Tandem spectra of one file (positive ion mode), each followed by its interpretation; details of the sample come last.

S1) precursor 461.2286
180.0829 0.100;
206.0846 0.055;
207.0910 1.000 "C14H11N2+";
208.0938 0.126;
227.1383 0.088 "C11H19N2O3+";
433.2232 0.090;
461.2305 0.888
-> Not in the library, but it fragments like Pratosartan (CCCc1nc2c(n1Cc1ccc(-c3ccccc3-c3nn[nH]n3)cc1)C(=O)CCCC2) offset by +34.0055 = +H2O2. Formula C25H28N6O3, [M+H]+. The scaffold is a hypothesis. RT 201 s.

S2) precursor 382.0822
165.0377 0.016;
166.0903 0.013;
191.0729 0.014;
233.1052 0.021;
261.0827 0.019;
262.0897 0.014;
267.0759 0.011 "C13H13F2N2S+";
273.0648 0.015;
281.0865 0.039 "C17H11F2N2+";
282.0967 0.080;
283.1005 0.027;
287.0795 0.032 "C16H10F3N2+ (CH5NO2S lost)";
288.0844 0.011;
300.0861 0.043;
301.0942 0.024 "C17H12F3N2+ (H3NO2S lost)";
302.1015 0.051 "C17H13F3N2+•";
303.1079 0.050 "C17H14F3N2+ (HNO2S lost)";
304.1130 0.018;
318.0935 0.012;
362.0767 0.147 "C17H14F2N3O2S+ (HF lost)";
363.0785 0.030;
382.0821 1.000 "precursor"
-> C17H14F3N3O2S, [M+H]+: celecoxib or an isomer (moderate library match). Cc1ccc(-c2cc(C(F)(F)F)nn2-c2ccc(S(N)(=O)=O)cc2)cc1. Class: Organoheterocyclic compounds > Azoles. RT 329 s.

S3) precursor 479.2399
82.0639 0.131;
100.0748 0.375 "C5H10NO+";
182.1170 0.064 "C10H16NO2+";
195.0884 0.044;
200.1303 0.214 "C13H16N2+•";
203.9218 0.055;
205.0794 0.041;
206.0838 0.076;
207.0911 0.871 "C14H11N2+";
208.0954 0.151;
228.1228 0.645;
229.1284 0.059;
235.0999 0.119 "C16H13NO+•";
236.0951 0.041;
252.1228 0.066;
379.1904 1.000;
380.1904 0.218;
381.1916 0.070;
433.2138 0.046;
461.2263 0.166 "C25H29N6O3+ (H2O lost)";
462.2282 0.073
-> C25H31N6O4+; most likely C25H30N6O4 as [M+H]+. No structure assigned. RT 197 s.

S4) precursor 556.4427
87.0479 0.061;
89.0598 0.318 "C4H9O2+";
117.0916 0.042 "C6H13O2+";
127.1511 0.055;
133.0669 0.075;
133.0859 0.173 "C6H13O3+";
145.1015 0.084 "C11H13+";
168.1056 0.043;
169.1943 0.046 "C12H25+";
177.1140 0.162;
227.1926 0.057;
257.2266 0.086 "C19H29+";
265.1648 0.067 "C12H25O6+";
291.2281 0.091;
301.2727 0.059 "C18H37O3+";
319.2731 0.063;
504.3351 0.071;
539.4156 0.625 "C28H59O9+ (NH3 lost)";
540.4184 0.114;
553.3041 0.155;
554.3049 0.054;
556.4408 1.000 "precursor"
-> Ion formula C28H62NO9+; adduct and structure open. RT 395 s.

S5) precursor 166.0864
84.9593 0.251;
107.0413 0.065;
120.0806 1.000 "C8H10N+ (CH2O2 lost)";
121.0860 0.123;
122.0590 0.055 "C7H8NO+ (C2H4O lost)";
123.0483 0.092;
124.0855 0.181;
125.0734 0.089;
125.9885 0.086;
131.0444 0.060;
136.0162 0.084;
143.0429 0.050;
143.9782 0.063;
143.9915 0.081;
149.0590 0.089 "C9H9O2+ (NH3 lost)";
150.0609 0.060;
152.9760 0.076;
166.0847 0.717 "precursor"
-> C9H12NO2+; most likely C9H11NO2 as [M+H]+. No structure assigned. RT 40 s.
Chance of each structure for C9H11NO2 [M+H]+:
- Phenylalanine, NC(Cc1ccccc1)C(=O)O: 0.16
- something else: 0.84

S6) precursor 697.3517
87.0416 0.079;
89.0635 0.059;
119.0809 0.049 "C4H11N2O2+";
155.0714 0.050;
177.1687 0.047;
188.1017 0.046;
195.1235 0.049 "C9H15N4O+";
269.2105 0.043 "C9H26FN6O2+";
287.7089 0.054;
291.2298 0.050;
342.2155 0.057;
357.1414 0.076 "C20H19F2N2O2+";
371.1615 1.000;
372.1615 0.109;
389.1792 0.067;
470.8052 0.047;
529.2737 0.053;
659.0240 0.056;
693.4228 0.062;
694.4073 0.064;
695.3202 0.077;
695.4010 0.057
-> Formula only (level 4): C37H42F2N10O2, [M+H]+. RT 331 s.

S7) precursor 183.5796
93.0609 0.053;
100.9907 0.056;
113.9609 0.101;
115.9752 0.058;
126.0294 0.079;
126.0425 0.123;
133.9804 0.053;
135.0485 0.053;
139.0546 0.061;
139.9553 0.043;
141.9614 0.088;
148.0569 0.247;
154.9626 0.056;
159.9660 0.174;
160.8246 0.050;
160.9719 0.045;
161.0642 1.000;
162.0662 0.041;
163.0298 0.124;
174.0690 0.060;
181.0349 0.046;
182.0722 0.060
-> No annotation. RT 144 s.

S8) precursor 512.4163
85.1007 0.066 "C6H13+";
87.0441 0.062 "C4H7O2+";
89.0590 0.406 "C4H9O2+";
90.0658 0.047;
91.0679 0.042;
117.0890 0.060;
121.0619 0.043;
133.0849 0.154 "C6H13O3+";
159.1165 0.049 "C12H15+";
169.1967 0.047;
177.1121 0.227;
213.2224 0.067;
221.1352 0.132;
257.2471 0.161 "C16H33O2+";
259.2668 0.046;
301.2735 0.061;
327.2012 0.200 "C14H31O8+";
363.3050 0.046;
367.1760 0.046;
495.3913 0.963 "C26H55O8+ (NH3 lost)";
496.3850 0.292 "C25H54NO8+ (CH4 lost)";
512.4142 1.000 "precursor"
-> Ion formula C26H58NO8+; adduct and structure open. Class: Organooxygen compounds. RT 396 s.

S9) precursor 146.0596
118.0641 0.882 "C8H8N+ (CO lost)";
146.0596 1.000 "precursor"
-> Ion formula C9H8NO+; adduct and structure open. RT 179 s.

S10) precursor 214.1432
83.0847 0.099 "C6H11+";
126.0908 0.806 "C7H12NO+ (C4H8O2 lost)";
127.0909 0.140;
131.0519 0.036;
149.9397 0.071;
151.1474 0.039;
161.1008 0.048;
168.1380 0.033 "C10H18NO+ (CH2O2 lost)";
178.1222 0.041 "C11H16NO+ (2 H2O lost)";
193.0632 0.048;
196.1334 0.227 "C11H18NO2+ (H2O lost)";
201.0040 0.054;
214.1422 1.000 "precursor"
-> Ion formula C11H20NO3+; adduct and structure open. RT 169 s.

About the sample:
Source: Homo sapiens
Mass spectrometer: maXis
Study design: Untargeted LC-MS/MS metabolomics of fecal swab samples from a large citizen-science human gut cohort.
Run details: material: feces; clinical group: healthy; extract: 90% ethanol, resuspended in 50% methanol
Data set: AmericanGut3K dataset
Repository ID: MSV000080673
